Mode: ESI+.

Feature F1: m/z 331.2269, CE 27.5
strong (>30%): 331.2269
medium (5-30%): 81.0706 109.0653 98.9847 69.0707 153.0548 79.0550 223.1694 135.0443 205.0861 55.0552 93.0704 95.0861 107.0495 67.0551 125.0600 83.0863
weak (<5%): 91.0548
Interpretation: Fragments: 223.1694 C14H23O2+, 153.0548 C8H9O3+, 109.0653 C7H9O+, 81.0706 C6H9+, 79.0550 C6H7+, 69.0707 C5H9+. Composition C21H31O3+; not identified further.

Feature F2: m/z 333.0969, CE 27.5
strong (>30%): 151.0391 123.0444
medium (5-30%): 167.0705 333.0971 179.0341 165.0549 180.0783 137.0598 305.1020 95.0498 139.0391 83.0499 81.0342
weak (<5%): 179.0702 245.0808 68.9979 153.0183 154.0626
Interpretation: C17H17O7+; most likely C17H16O7 as [M+H]+. No structure assigned.

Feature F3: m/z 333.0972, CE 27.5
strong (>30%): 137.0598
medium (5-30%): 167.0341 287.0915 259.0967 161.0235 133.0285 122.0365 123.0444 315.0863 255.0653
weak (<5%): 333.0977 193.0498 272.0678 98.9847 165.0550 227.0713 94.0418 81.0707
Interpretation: C17H17O7+; most likely C17H16O7 as [M+H]+. No structure assigned.

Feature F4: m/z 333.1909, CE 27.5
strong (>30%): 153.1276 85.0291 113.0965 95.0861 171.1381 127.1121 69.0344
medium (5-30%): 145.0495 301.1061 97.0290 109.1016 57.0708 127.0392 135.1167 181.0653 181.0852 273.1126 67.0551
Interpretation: Main product ions: 153.1276 C10H17O+, 113.0965 C7H13O+, 85.0291 C4H5O2+. Composition C16H29O7+; not identified further.

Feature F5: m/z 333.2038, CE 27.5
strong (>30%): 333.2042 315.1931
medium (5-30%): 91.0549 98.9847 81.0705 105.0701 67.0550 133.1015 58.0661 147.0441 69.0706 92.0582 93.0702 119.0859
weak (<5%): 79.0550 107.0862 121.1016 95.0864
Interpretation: Fragment formulas: 315.1931 C18H28NaO3+, 91.0549 C7H7+. C18H30NaO4+; most likely C18H30O4 as [M+Na]+. No structure assigned.

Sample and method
Study organism: Rhynchosia volubilis
Acquired on: Q Exactive
Project: Reference metabolome of Rhynchosia volubilis, several tissues, redundant spectra removed
